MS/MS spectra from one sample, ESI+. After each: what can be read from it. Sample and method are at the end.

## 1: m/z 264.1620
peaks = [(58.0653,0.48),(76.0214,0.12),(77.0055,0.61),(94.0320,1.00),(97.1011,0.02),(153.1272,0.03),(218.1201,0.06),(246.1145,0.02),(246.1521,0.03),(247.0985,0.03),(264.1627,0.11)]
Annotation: Level 4: C12H25NO3S | [M+H]+. RT = 10.9 min.
Annotated peaks: 264.1627 C12H26NO3S+ precursor | 218.1201 C10H20NO2S+ | 94.0320 C2H8NOS+ | 77.0055 C2H5OS+ | 76.0214 C2H6NS+ | 58.0653 C3H8N+

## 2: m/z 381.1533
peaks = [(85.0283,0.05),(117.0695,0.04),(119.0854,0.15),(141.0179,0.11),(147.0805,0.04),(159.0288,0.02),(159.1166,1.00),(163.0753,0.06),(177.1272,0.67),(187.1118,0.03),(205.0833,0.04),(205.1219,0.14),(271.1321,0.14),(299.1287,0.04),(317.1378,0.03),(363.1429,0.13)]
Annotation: The ion is C19H25O8+. RT = 10.7 min.
Annotated peaks: 363.1429 C19H23O7+ | 271.1321 C17H19O3+ | 205.1219 C13H17O2+ | 177.1272 C12H17O+ | 163.0753 C10H11O2+ | 159.1166 C12H15+ | 147.0805 C10H11O+ | 141.0179 C6H5O4+ | 119.0854 C9H11+ | 85.0283 C4H5O2+

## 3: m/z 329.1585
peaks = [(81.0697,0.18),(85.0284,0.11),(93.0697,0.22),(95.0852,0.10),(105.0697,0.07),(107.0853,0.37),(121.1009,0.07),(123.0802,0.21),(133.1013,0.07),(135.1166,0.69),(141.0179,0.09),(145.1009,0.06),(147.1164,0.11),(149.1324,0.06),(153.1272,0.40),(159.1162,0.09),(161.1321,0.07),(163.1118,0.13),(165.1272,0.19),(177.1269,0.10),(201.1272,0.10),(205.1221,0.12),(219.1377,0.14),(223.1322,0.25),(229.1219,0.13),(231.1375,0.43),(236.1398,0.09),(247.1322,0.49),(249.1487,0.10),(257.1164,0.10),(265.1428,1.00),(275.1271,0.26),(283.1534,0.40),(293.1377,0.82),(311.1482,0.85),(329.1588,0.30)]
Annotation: The ion is C16H25O7+. RT = 10.9 min.
Annotated peaks: 329.1588 C16H25O7+ precursor | 311.1482 C16H23O6+ | 293.1377 C16H21O5+ | 283.1534 C15H23O5+ | 275.1271 C16H19O4+ | 265.1428 C15H21O4+ | 257.1164 C16H17O3+ | 249.1487 C15H21O3+ | 247.1322 C15H19O3+ | 231.1375 C15H19O2+ | 229.1219 C15H17O2+ | 223.1322 C13H19O3+ | 219.1377 C14H19O2+ | 205.1221 C13H17O2+ | 201.1272 C14H17O+ | 177.1269 C12H17O+ | 165.1272 C11H17O+ | 163.1118 C11H15O+ | 161.1321 C12H17+ | 159.1162 C12H15+ | 153.1272 C10H17O+ | 149.1324 C11H17+ | 147.1164 C11H15+ | 145.1009 C11H13+ | 141.0179 C6H5O4+ | 135.1166 C10H15+ | 133.1013 C10H13+ | 123.0802 C8H11O+ | 121.1009 C9H13+ | 107.0853 C8H11+ | 105.0697 C8H9+ | 95.0852 C7H11+ | 93.0697 C7H9+ | 85.0284 C4H5O2+ | 81.0697 C6H9+

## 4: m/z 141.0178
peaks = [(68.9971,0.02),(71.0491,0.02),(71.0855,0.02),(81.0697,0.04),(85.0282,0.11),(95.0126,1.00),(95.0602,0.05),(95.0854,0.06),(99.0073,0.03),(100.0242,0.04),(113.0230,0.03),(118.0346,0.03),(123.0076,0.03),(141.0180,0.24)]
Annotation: The ion is C6H5O4+. RT = 10.9 min.
Annotated peaks: 141.0180 C6H5O4+ precursor | 95.0126 C5H3O2+ | 85.0282 C4H5O2+

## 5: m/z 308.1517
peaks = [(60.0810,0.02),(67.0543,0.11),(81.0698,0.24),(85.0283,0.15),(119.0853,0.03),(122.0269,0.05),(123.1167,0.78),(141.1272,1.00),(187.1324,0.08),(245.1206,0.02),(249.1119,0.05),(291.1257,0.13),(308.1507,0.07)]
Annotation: The ion is C13H26NO5S+. RT = 10.8 min.
Annotated peaks: 308.1507 C13H26NO5S+ precursor | 291.1257 C13H23O5S+ | 187.1324 C10H19O3+ | 141.1272 C9H17O+ | 123.1167 C9H15+ | 122.0269 C3H8NO2S+ | 85.0283 C4H5O2+ | 81.0698 C6H9+ | 67.0543 C5H7+

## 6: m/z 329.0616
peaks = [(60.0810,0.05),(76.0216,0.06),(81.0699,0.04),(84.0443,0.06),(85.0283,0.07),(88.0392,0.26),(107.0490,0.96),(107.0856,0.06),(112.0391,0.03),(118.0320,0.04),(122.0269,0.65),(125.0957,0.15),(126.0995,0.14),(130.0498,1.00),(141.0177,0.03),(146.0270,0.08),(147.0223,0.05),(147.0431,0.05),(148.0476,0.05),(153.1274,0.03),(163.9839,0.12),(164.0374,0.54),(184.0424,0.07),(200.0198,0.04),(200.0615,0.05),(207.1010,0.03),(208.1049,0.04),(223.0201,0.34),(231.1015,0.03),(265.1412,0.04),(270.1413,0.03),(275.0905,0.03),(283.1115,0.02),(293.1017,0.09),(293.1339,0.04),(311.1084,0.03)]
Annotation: Likely formula C13H16N2O4S2 ([M+H]+, ion C13H17N2O4S2+). RT = 10.7 min.
Annotated peaks: 223.0201 C6H11N2O3S2+ | 200.0198 C8H10NOS2+ | 184.0424 C8H10NO2S+ | 164.0374 C5H10NO3S+ | 163.9839 C4H6NO2S2+ | 147.0431 C9H7O2+ | 146.0270 C5H8NO2S+ | 130.0498 C5H8NO3+ | 125.0957 C8H13O+ | 122.0269 C3H8NO2S+ | 118.0320 C4H8NOS+ | 107.0856 C8H11+ | 107.0490 C7H7O+ | 88.0392 C3H6NO2+ | 85.0283 C4H5O2+ | 84.0443 C4H6NO+ | 81.0699 C6H9+ | 76.0216 C2H6NS+ | 60.0810 C3H10N+

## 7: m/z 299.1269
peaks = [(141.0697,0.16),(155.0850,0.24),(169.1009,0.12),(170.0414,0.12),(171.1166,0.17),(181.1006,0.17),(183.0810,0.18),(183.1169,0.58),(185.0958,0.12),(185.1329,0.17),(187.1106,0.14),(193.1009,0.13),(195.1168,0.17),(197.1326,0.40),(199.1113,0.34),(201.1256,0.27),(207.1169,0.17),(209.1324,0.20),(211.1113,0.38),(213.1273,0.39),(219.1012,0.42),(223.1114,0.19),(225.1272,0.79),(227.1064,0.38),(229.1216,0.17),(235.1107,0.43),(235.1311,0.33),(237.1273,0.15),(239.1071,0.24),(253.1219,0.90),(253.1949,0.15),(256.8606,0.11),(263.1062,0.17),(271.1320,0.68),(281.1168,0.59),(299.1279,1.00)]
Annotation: The ion is C18H19O4+. RT = 10.7 min.
Ranked candidates for C18H20O5 [M+H-H2O]+: Lentinellic acid, CC1(C)CC2C3OC(=O)C(C(=O)O)=CC3=C3C(=O)CC3(C)C2C1, p=0.21 | something else, p=0.79
Annotated peaks: 299.1279 C18H19O4+ precursor | 281.1168 C18H17O3+ | 271.1320 C17H19O3+ | 263.1062 C18H15O2+ | 253.1219 C17H17O2+ | 239.1071 C16H15O2+ | 237.1273 C17H17O+ | 235.1107 C17H15O+ | 229.1216 C15H17O2+ | 227.1064 C15H15O2+ | 225.1272 C16H17O+ | 223.1114 C16H15O+ | 219.1012 C13H15O3+ | 213.1273 C15H17O+ | 211.1113 C15H15O+ | 209.1324 C16H17+ | 207.1169 C16H15+ | 199.1113 C14H15O+ | 197.1326 C15H17+ | 195.1168 C15H15+ | 193.1009 C15H13+ | 187.1106 C13H15O+ | 185.1329 C14H17+ | 185.0958 C13H13O+ | 183.1169 C14H15+ | 183.0810 C13H11O+ | 181.1006 C14H13+ | 171.1166 C13H15+ | 169.1009 C13H13+ | 155.0850 C12H11+ | 141.0697 C11H9+

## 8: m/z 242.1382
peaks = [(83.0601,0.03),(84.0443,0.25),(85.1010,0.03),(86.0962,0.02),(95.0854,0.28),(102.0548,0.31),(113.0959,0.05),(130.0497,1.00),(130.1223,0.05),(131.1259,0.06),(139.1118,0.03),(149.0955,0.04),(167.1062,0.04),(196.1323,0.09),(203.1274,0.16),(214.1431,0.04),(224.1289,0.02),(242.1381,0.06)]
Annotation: The ion is C12H20NO4+. RT = 10.7 min.
Annotated peaks: 242.1381 C12H20NO4+ precursor | 203.1274 C10H19O4+ | 196.1323 C11H18NO2+ | 130.1223 C7H16NO+ | 130.0497 C5H8NO3+ | 113.0959 C7H13O+ | 102.0548 C4H8NO2+ | 95.0854 C7H11+ | 84.0443 C4H6NO+

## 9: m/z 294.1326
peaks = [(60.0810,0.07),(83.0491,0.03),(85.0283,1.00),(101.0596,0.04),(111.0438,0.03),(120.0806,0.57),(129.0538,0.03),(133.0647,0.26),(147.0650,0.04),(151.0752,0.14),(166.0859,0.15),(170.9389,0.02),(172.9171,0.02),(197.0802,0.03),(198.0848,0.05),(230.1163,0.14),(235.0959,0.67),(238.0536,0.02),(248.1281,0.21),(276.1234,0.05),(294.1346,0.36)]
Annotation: Likely formula C15H19NO5 ([M+H]+, ion C15H20NO5+). RT = 10.8 min.
Ranked candidates for C15H19NO5 [M+H]+: 6-[(1-carboxy-2-phenylethyl)amino]-6-oxohexanoic acid, O=C(O)CCCCC(=O)NC(Cc1ccccc1)C(=O)O (in silico), p=0.24 | something else, p=0.76
Annotated peaks: 294.1346 C15H20NO5+ precursor | 276.1234 C15H18NO4+ | 248.1281 C14H18NO3+ | 235.0959 C13H15O4+ | 230.1163 C14H16NO2+ | 166.0859 C9H12NO2+ | 151.0752 C9H11O2+ | 147.0650 C6H11O4+ | 133.0647 C9H9O+ | 120.0806 C8H10N+ | 85.0283 C4H5O2+ | 60.0810 C3H10N+

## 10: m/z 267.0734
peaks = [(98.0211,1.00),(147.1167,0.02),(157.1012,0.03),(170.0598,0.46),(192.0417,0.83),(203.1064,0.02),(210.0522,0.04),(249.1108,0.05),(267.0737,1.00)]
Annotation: Likely formula C13H12N2O3 ([M+Na]+, ion C13H12N2NaO3+). RT = 10.8 min.
Ranked candidates for C13H12N2O3 [M+Na]+: Indolyl-3-acryloylglycine, O=C(O)CNC(=O)C=Cc1c[nH]c2ccccc12, p=0.18 | 2-[3-(1H-indol-2-yl)prop-2-enoylamino]acetic acid, O=C(O)CNC(=O)C=Cc1cc2ccccc2[nH]1, p=0.18 | something else, p=0.64
Annotated peaks: 267.0737 C13H12N2NaO3+ precursor | 192.0417 C11H7NNaO+ | 170.0598 C11H8NO+ | 98.0211 C2H5NNaO2+

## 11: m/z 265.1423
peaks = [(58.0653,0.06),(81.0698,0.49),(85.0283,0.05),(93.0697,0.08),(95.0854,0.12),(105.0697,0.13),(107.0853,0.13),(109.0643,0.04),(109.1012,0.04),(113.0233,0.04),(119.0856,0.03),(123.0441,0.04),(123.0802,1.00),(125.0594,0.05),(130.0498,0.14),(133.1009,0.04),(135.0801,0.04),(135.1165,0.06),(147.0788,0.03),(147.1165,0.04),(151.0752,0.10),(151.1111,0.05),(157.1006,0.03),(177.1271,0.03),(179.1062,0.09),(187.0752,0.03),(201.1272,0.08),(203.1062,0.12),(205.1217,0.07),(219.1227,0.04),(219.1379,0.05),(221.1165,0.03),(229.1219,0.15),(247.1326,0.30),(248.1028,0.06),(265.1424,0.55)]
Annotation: The ion is C15H21O4+. RT = 10.9 min.
Annotated peaks: 265.1424 C15H21O4+ precursor | 247.1326 C15H19O3+ | 229.1219 C15H17O2+ | 219.1379 C14H19O2+ | 205.1217 C13H17O2+ | 203.1062 C13H15O2+ | 201.1272 C14H17O+ | 179.1062 C11H15O2+ | 151.1111 C10H15O+ | 151.0752 C9H11O2+ | 135.1165 C10H15+ | 135.0801 C9H11O+ | 133.1009 C10H13+ | 125.0594 C7H9O2+ | 123.0802 C8H11O+ | 113.0233 C5H5O3+ | 107.0853 C8H11+ | 105.0697 C8H9+ | 95.0854 C7H11+ | 93.0697 C7H9+ | 85.0283 C4H5O2+ | 81.0698 C6H9+

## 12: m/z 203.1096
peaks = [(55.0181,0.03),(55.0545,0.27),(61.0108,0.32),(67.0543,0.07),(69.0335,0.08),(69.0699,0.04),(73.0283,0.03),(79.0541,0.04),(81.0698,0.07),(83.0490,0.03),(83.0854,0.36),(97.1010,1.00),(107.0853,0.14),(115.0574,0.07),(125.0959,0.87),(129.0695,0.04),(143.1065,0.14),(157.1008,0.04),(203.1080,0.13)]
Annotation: The ion is C10H19O2S+. RT = 10.7 min.
Annotated peaks: 203.1080 C10H19O2S+ precursor | 143.1065 C8H15O2+ | 125.0959 C8H13O+ | 115.0574 C6H11S+ | 107.0853 C8H11+ | 97.1010 C7H13+ | 83.0854 C6H11+ | 81.0698 C6H9+ | 79.0541 C6H7+ | 69.0699 C5H9+ | 69.0335 C4H5O+ | 67.0543 C5H7+ | 61.0108 C2H5S+ | 55.0545 C4H7+

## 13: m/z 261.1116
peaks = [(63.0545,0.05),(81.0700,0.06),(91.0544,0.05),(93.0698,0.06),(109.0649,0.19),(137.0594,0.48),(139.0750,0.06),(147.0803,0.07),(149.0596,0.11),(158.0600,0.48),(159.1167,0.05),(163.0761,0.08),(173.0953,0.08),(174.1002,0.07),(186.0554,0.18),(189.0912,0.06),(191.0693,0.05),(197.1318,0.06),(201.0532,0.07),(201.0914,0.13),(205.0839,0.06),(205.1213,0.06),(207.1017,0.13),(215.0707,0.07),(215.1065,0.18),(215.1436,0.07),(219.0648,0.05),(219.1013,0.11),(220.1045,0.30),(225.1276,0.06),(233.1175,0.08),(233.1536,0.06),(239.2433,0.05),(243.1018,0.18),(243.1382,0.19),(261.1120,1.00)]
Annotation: The ion is C15H17O4+. RT = 10.8 min.
Annotated peaks: 261.1120 C15H17O4+ precursor | 243.1018 C15H15O3+ | 233.1175 C14H17O3+ | 219.1013 C13H15O3+ | 219.0648 C12H11O4+ | 215.1065 C14H15O2+ | 215.0707 C13H11O3+ | 207.1017 C12H15O3+ | 205.1213 C13H17O2+ | 201.0914 C13H13O2+ | 191.0693 C11H11O3+ | 189.0912 C12H13O2+ | 173.0953 C12H13O+ | 163.0761 C10H11O2+ | 159.1167 C12H15+ | 149.0596 C9H9O2+ | 147.0803 C10H11O+ | 139.0750 C8H11O2+ | 137.0594 C8H9O2+ | 109.0649 C7H9O+ | 93.0698 C7H9+ | 91.0544 C7H7+ | 81.0700 C6H9+

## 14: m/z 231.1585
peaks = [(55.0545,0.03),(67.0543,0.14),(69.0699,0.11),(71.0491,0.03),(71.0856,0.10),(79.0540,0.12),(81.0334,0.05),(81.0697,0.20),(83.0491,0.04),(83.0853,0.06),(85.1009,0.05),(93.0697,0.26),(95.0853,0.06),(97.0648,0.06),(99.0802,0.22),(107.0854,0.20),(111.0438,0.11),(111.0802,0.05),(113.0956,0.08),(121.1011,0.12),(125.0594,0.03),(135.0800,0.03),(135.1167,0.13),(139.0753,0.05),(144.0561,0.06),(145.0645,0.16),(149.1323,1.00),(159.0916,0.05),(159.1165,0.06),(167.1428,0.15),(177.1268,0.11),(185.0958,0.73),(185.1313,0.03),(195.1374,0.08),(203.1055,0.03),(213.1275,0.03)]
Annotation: Likely formula C12H22O4 ([M+H]+, ion C12H23O4+). Likely class: Fatty Acyls. RT = 10.7 min.
Annotated peaks: 195.1374 C12H19O2+ | 177.1268 C12H17O+ | 167.1428 C11H19O+ | 159.1165 C12H15+ | 149.1323 C11H17+ | 135.1167 C10H15+ | 121.1011 C9H13+ | 113.0956 C7H13O+ | 111.0802 C7H11O+ | 111.0438 C6H7O2+ | 107.0854 C8H11+ | 99.0802 C6H11O+ | 97.0648 C6H9O+ | 95.0853 C7H11+ | 93.0697 C7H9+ | 85.1009 C6H13+ | 83.0853 C6H11+ | 83.0491 C5H7O+ | 81.0697 C6H9+ | 81.0334 C5H5O+ | 79.0540 C6H7+ | 71.0856 C5H11+ | 69.0699 C5H9+ | 67.0543 C5H7+

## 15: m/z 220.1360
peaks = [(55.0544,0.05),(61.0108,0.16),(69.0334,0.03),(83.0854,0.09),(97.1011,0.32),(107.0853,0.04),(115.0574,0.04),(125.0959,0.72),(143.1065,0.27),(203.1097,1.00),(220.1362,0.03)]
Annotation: The ion is C10H22NO2S+. Likely class: Lactones. RT = 10.7 min.
Annotated peaks: 220.1362 C10H22NO2S+ precursor | 203.1097 C10H19O2S+ | 143.1065 C8H15O2+ | 125.0959 C8H13O+ | 97.1011 C7H13+ | 83.0854 C6H11+ | 61.0108 C2H5S+ | 55.0544 C4H7+

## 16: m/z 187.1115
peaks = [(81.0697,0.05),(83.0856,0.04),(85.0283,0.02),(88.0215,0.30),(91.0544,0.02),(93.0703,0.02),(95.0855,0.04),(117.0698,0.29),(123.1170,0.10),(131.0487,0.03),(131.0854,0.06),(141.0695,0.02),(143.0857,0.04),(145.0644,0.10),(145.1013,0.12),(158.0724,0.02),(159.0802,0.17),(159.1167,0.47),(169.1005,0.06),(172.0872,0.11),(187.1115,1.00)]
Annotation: The ion is C13H15O+. RT = 10.7 min.
Annotated peaks: 187.1115 C13H15O+ precursor | 172.0872 C12H12O+• | 169.1005 C13H13+ | 159.1167 C12H15+ | 159.0802 C11H11O+ | 145.1013 C11H13+ | 145.0644 C10H9O+ | 143.0857 C11H11+ | 141.0695 C11H9+ | 131.0854 C10H11+ | 131.0487 C9H7O+ | 117.0698 C9H9+ | 95.0855 C7H11+ | 93.0703 C7H9+ | 91.0544 C7H7+ | 83.0856 C6H11+ | 81.0697 C6H9+

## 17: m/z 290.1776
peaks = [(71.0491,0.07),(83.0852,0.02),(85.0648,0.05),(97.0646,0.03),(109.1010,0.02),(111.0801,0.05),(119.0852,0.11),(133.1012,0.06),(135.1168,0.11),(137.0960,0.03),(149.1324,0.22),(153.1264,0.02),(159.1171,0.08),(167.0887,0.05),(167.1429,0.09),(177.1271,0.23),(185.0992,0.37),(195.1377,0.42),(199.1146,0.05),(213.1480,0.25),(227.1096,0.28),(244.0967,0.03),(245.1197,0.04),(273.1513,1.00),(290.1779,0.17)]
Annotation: Best ion formula, uncertain: C14H28NO3S+. RT = 10.8 min.
Annotated peaks: 290.1779 C14H28NO3S+ precursor | 273.1513 C14H25O3S+ | 245.1197 C12H21O3S+ | 227.1096 C12H19O2S+ | 213.1480 C12H21O3+ | 199.1146 C11H19OS+ | 195.1377 C12H19O2+ | 185.0992 C10H17OS+ | 177.1271 C12H17O+ | 167.1429 C11H19O+ | 159.1171 C12H15+ | 149.1324 C11H17+ | 135.1168 C10H15+ | 133.1012 C10H13+ | 119.0852 C9H11+ | 111.0801 C7H11O+ | 85.0648 C5H9O+ | 71.0491 C4H7O+

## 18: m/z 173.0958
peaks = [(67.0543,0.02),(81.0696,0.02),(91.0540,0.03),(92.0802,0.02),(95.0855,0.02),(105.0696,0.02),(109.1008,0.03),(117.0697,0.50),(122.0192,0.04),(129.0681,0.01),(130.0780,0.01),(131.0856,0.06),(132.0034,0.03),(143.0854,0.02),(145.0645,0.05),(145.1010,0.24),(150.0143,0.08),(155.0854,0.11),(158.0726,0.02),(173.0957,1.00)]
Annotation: The ion is C12H13O+. Possibly formed in the source. RT = 10.8 min.
Annotated peaks: 173.0957 C12H13O+ precursor | 155.0854 C12H11+ | 145.1010 C11H13+ | 145.0645 C10H9O+ | 131.0856 C10H11+ | 117.0697 C9H9+ | 105.0696 C8H9+ | 91.0540 C7H7+ | 67.0543 C5H7+

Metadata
Organism or sample type: Homo sapiens
Sample: method: LC-MS/MS positive, data-dependent MS2 setting IE2; material: urine; treatment: nonsmokers
Title: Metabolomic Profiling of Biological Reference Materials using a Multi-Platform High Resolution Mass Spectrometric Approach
